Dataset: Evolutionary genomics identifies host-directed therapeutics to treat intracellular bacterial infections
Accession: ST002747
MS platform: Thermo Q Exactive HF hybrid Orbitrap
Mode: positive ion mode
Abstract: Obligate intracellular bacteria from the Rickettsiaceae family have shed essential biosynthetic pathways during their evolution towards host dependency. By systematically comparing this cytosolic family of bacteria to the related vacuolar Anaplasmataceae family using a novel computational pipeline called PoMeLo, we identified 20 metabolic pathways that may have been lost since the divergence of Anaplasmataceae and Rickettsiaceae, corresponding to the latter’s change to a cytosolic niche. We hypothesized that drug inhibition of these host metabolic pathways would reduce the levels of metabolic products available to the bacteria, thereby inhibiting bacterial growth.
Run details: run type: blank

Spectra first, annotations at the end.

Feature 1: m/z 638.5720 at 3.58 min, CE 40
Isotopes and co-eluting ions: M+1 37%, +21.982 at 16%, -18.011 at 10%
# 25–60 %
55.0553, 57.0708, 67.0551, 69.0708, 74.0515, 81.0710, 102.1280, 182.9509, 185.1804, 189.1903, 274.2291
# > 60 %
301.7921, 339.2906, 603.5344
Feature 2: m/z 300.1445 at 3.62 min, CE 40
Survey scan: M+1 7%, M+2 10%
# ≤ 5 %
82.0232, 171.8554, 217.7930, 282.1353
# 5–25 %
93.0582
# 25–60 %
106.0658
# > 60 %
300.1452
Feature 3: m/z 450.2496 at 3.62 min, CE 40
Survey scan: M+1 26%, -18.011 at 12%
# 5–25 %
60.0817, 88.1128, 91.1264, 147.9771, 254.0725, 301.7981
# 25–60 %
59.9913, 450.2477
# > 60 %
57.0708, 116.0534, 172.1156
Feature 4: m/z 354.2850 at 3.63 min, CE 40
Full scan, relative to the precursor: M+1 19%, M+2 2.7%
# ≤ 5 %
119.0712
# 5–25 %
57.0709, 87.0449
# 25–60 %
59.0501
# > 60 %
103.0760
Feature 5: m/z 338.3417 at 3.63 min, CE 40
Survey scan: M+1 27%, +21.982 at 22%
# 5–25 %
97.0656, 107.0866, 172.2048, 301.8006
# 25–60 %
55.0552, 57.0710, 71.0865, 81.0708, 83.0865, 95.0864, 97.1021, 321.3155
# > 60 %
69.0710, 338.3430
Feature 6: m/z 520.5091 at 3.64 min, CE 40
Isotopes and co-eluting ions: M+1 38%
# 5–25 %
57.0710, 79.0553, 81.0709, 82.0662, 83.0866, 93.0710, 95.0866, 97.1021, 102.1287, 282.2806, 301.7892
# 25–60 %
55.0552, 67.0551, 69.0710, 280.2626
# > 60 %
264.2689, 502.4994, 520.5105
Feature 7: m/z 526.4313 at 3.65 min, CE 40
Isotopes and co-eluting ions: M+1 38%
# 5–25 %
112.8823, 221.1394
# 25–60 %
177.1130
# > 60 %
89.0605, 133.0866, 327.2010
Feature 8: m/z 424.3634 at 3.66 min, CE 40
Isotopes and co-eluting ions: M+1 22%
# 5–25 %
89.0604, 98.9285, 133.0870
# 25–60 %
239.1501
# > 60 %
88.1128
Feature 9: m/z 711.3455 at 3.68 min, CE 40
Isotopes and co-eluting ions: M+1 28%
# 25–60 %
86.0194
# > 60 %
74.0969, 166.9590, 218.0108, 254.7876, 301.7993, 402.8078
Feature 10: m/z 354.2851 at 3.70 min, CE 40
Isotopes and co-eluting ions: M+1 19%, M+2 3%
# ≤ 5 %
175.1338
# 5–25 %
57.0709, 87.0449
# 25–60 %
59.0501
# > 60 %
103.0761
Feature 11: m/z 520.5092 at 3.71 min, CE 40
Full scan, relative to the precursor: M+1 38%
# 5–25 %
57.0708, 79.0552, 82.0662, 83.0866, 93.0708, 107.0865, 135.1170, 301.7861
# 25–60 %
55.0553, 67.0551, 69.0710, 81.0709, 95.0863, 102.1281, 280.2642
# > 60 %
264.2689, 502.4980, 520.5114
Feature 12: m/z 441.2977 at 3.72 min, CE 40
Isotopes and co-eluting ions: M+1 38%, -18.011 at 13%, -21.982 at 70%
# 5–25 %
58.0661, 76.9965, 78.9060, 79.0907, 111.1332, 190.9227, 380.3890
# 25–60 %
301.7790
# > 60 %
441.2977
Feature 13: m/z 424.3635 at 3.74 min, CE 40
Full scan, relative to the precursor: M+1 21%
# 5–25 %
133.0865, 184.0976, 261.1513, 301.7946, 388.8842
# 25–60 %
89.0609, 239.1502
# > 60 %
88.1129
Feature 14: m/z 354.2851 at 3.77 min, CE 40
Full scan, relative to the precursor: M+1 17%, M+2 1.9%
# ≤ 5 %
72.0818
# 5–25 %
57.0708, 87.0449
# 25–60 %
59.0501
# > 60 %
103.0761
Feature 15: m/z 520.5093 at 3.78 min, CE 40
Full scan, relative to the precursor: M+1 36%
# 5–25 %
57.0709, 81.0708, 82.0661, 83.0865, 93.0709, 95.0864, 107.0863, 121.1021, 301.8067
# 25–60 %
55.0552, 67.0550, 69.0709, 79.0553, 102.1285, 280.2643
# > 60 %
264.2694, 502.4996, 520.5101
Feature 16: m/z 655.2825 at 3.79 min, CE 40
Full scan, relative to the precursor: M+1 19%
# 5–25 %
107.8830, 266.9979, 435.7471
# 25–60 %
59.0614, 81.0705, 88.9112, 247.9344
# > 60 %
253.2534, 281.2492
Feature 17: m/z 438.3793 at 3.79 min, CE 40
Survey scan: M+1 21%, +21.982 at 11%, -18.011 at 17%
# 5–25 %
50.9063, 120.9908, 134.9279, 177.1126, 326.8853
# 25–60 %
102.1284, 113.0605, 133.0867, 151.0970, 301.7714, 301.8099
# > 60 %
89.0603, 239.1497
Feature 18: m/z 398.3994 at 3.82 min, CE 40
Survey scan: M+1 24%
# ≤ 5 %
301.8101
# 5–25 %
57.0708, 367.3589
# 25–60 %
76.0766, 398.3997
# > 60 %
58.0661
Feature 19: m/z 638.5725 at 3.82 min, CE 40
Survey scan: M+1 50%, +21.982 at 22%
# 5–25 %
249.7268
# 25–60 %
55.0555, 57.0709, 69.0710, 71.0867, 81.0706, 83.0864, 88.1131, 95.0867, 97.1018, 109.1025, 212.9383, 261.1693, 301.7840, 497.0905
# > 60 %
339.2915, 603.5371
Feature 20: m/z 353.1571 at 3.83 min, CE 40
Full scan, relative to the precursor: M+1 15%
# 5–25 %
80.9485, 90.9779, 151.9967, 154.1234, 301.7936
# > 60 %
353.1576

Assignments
1 (638.5720): Ion formula C39H76NO5+; adduct and structure open. Class: Glycerolipids. Confidence 0.99.
2 (300.1445): Formula only (level 4): C14H21NO6, [M+H]+.
3 (450.2496): No confident match or formula.
4 (354.2850): C17H40NO6+; most likely C17H36O6 as [M+NH4]+. No structure assigned. Class: Organooxygen compounds. Confidence 0.95.
Structure candidates for C17H36O6 [M+NH4]+, most likely first: CCCCOCCOCCOCOCCOCCOCCCC 0.38; other 0.62
5 (338.3417): Ion formula C22H44NO+; adduct and structure open. Confidence 1.00.
6 (520.5091): Level 3: Cer 18:1;O2/16:0 | C34H67NO3 | [M+H-H2O]+. Double-bond positions are not determined.
7 (526.4313): C27H60NO8+; most likely C27H56O8 as [M+NH4]+. No structure assigned. Class: Organooxygen compounds.
Structure candidates for C27H56O8 [M+NH4]+, most likely first: CCCCCCCCCCCCCOCCOCCOCCOCCOCCOCCOCCO 0.19; CCCCCCCCCCCC(C)OCCOCCOCCOCCOCCOCCOCCO (in silico) 0.10; other 0.71
8 (424.3634): Ion formula C22H50NO6+; adduct and structure open. Class: Organooxygen compounds.
9 (711.3455): Unknown.
10 (354.2851): C17H40NO6+; most likely C17H36O6 as [M+NH4]+. No structure assigned. Class: Organooxygen compounds. Confidence 0.95.
Structure candidates for C17H36O6 [M+NH4]+, most likely first: CCCCOCCOCCOCOCCOCCOCCCC 0.38; other 0.62
11 (520.5092): Head-group and chain ions give ceramide: Cer 18:1;O2/16:0, C34H67NO3, [M+H-H2O]+.
12 (441.2977): No annotation.
13 (424.3635): Ion formula C22H50NO6+; adduct and structure open. Confidence 0.94.
14 (354.2851): C17H40NO6+; most likely C17H36O6 as [M+NH4]+. No structure assigned. Class: Organooxygen compounds. Confidence 0.95.
Structure candidates for C17H36O6 [M+NH4]+, most likely first: CCCCOCCOCCOCOCCOCCOCCCC 0.38; other 0.62
15 (520.5093): Head-group and chain ions give ceramide: Cer 18:1;O2/16:0, C34H67NO3, [M+H-H2O]+.
16 (655.2825): Not annotated.
17 (438.3793): Ion formula C23H52NO6+; adduct and structure open. Class: Organooxygen compounds.
18 (398.3994): C25H52NO2+; most likely C25H51NO2 as [M+H]+. No structure assigned. Confidence 0.99.
19 (638.5725): Ion formula C39H76NO5+; adduct and structure open. Class: Glycerolipids.
20 (353.1571): Not annotated.
